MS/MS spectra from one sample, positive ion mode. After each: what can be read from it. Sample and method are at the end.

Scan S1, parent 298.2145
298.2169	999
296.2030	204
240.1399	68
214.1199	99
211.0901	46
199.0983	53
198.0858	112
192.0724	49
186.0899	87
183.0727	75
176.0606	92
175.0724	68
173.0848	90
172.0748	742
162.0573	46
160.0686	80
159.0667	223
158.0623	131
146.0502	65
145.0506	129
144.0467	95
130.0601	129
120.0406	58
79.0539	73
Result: C20H28NO+; most likely C20H27NO as [M+H]+. No structure assigned. Eluted at 266 s.
Assigned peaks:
- 298.2169 precursor
- 240.1399 C16H18NO+ loss of C4H10
- 186.0899 C12H12NO+
- 172.0748 C11H10NO+
- 79.0539 C6H7+
Candidates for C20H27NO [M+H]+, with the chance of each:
- 2-[(Z)-undec-4-enyl]-1H-quinolin-4-one, CCCCCCC=CCCCc1cc(=O)c2ccccc2[nH]1 22%
- none of these 78%

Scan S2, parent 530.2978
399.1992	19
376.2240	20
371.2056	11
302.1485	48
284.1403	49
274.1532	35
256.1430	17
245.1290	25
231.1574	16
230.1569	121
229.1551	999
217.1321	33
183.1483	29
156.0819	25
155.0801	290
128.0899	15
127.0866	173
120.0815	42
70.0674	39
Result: C27H40N5O6+; most likely C27H39N5O6 as [M+H]+. No structure assigned. Eluted at 176 s.
Assigned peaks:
- 229.1551 C11H21N2O3+
- 127.0866 C6H11N2O+
- 120.0815 C8H10N+
Candidates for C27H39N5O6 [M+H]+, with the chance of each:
- CCC(C)C(NC(=O)C1CCCN1C(=O)C(Cc1ccccc1)NC(=O)C1CCCN1C(=O)CN)C(=O)O 49%
- CC(C)CC(NC(=O)C1CCCN1C(=O)C(Cc1ccccc1)NC(=O)C1CCCN1C(=O)CN)C(=O)O 21%
- none of these 30%

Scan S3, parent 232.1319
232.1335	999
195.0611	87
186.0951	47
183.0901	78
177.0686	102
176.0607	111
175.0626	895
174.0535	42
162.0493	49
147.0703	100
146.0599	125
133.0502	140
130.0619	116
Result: C14H18NO2+; most likely C14H17NO2 as [M+H]+. No structure assigned. Eluted at 214 s.
Assigned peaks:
- 232.1335 precursor
- 174.0535 C10H8NO2+ loss of C4H10
- 146.0599 C9H8NO+ loss of C5H10O

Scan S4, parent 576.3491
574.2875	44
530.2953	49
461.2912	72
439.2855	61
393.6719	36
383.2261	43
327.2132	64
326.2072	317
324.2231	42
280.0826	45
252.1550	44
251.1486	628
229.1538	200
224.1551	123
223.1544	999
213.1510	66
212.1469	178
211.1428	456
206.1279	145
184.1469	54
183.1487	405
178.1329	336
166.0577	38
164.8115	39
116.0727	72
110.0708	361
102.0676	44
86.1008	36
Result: C28H46N7O6+; most likely C28H45N7O6 as [M+H]+. No structure assigned. Eluted at 177 s.
Assigned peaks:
- 530.2953 C27H40N5O6+ loss of CH6N2
- 439.2855 C24H35N6O2+
- 324.2231 C12H30N5O5+
- 229.1538 C11H21N2O3+
- 211.1428 C11H19N2O2+
- 206.1279 C11H16N3O+
- 183.1487 C10H19N2O+
- 178.1329 C10H16N3+
- 110.0708 C5H8N3+
Candidates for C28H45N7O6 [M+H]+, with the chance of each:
- CC(C)CC(NC(=O)C1CCCN1C(=O)C(CC(C)C)NC(=O)C(N)Cc1cnc[nH]1)C(=O)N1CCCC1C(=O)O 30%
- CC(C)CC(N)C(=O)NC(Cc1cnc[nH]1)C(=O)N1CCCC1C(=O)NC(CC(C)C)C(=O)N1CCCC1C(=O)O (in silico) 4%
- none of these 66%

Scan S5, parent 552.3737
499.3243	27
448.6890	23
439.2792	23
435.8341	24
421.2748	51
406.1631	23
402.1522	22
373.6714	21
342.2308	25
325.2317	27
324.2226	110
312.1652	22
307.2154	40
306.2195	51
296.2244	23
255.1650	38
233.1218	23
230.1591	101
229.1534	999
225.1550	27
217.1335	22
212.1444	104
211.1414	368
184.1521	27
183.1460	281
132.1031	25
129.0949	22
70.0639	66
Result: C28H50N5O6+; most likely C28H49N5O6 as [M+H]+. No structure assigned. Eluted at 187 s.
Assigned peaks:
- 324.2226 C12H30N5O5+
- 306.2195 C17H28N3O2+
- 229.1534 C11H21N2O3+
- 211.1414 C6H19N4O4+
- 70.0639 C4H8N+
Candidates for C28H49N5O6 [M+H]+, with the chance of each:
- CC(C)CC(N)C(=O)N1CCCC1C(=O)NC(CC(C)C)C(=O)N1CCCC1C(=O)NC(CC(C)C)C(=O)O 33%
- CCC(C)C(N)C(=O)N1CCCC1C(=O)NC(C(=O)N1CCCC1C(=O)NC(C(=O)O)C(C)CC)C(C)CC (in silico) 10%
- none of these 57%

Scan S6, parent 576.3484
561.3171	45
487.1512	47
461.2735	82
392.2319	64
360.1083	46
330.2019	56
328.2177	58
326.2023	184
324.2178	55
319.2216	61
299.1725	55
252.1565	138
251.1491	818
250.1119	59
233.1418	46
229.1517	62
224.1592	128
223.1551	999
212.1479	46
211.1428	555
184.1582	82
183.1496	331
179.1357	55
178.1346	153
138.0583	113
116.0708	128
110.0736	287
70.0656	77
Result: C28H46N7O6+; most likely C28H45N7O6 as [M+H]+. No structure assigned. Eluted at 183 s.
Assigned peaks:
- 461.2735 C24H37N4O5+
- 392.2319 C19H30N5O4+
- 328.2177 C11H30N5O6+
- 326.2023 C11H28N5O6+
- 250.1119 C7H16N5O5+
- 233.1418 C12H17N4O+
- 211.1428 C11H19N2O2+
- 183.1496 C10H19N2O+
- 178.1346 C10H16N3+
- 116.0708 C5H10NO2+
- 70.0656 C4H8N+
Candidates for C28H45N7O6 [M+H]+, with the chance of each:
- CC(C)CC(NC(=O)C1CCCN1C(=O)C(CC(C)C)NC(=O)C(N)Cc1cnc[nH]1)C(=O)N1CCCC1C(=O)O 13%
- CCC(C)C(NC(=O)C1CCCN1C(=O)C(NC(=O)C(N)Cc1cnc[nH]1)C(C)CC)C(=O)N1CCCC1C(=O)O (in silico) 4%
- CCC(C)C(NC(=O)C(N)Cc1cnc[nH]1)C(=O)N1CCCC1C(=O)NC(CC(C)C)C(=O)N1CCCC1C(=O)O (in silico) 3%
- none of these 80%

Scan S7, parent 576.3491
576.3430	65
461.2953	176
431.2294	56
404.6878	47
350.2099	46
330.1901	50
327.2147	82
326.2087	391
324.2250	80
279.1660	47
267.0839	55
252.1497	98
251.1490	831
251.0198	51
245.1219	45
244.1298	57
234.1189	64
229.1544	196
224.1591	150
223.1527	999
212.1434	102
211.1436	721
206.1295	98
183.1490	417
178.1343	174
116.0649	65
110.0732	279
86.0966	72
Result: C28H46N7O6+; most likely C28H45N7O6 as [M+H]+. No structure assigned. Eluted at 175 s.
Assigned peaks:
- 279.1660 C10H23N4O5+
- 234.1189 C7H16N5O4+
- 229.1544 C11H21N2O3+
- 212.1434 C15H18N+
- 211.1436 C11H19N2O2+
- 206.1295 C11H16N3O+
- 183.1490 C10H19N2O+
- 178.1343 C10H16N3+
- 86.0966 C5H12N+
Candidates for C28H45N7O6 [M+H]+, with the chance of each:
- CC(C)CC(NC(=O)C1CCCN1C(=O)C(CC(C)C)NC(=O)C(N)Cc1cnc[nH]1)C(=O)N1CCCC1C(=O)O 13%
- CCC(C)C(NC(=O)C1CCCN1C(=O)C(NC(=O)C(N)Cc1cnc[nH]1)C(C)CC)C(=O)N1CCCC1C(=O)O (in silico) 4%
- CCC(C)C(NC(=O)C(N)Cc1cnc[nH]1)C(=O)N1CCCC1C(=O)NC(CC(C)C)C(=O)N1CCCC1C(=O)O (in silico) 3%
- none of these 80%

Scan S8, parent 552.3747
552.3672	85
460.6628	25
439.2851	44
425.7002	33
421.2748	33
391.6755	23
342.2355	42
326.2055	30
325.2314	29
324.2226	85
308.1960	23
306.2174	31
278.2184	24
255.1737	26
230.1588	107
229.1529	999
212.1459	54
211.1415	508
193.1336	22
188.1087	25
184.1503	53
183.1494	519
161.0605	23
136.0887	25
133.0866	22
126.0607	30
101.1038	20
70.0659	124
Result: C28H50N5O6+; most likely C28H49N5O6 as [M+H]+. No structure assigned. Eluted at 189 s.
Assigned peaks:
- 324.2226 C12H30N5O5+
- 229.1529 C11H21N2O3+
- 211.1415 C6H19N4O4+
- 183.1494 C10H19N2O+
- 70.0659 C4H8N+
Candidates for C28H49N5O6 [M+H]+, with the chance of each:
- CC(C)CC(N)C(=O)N1CCCC1C(=O)NC(CC(C)C)C(=O)N1CCCC1C(=O)NC(CC(C)C)C(=O)O 33%
- CCC(C)C(N)C(=O)N1CCCC1C(=O)NC(C(=O)N1CCCC1C(=O)NC(C(=O)O)C(C)CC)C(C)CC (in silico) 10%
- none of these 57%

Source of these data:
Organism: Pseudomonas aeruginosa
Acquired on: microTOF LC
Strain: PA14
Genotype: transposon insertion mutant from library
Extract: ethyl acetate/methanol
Dataset: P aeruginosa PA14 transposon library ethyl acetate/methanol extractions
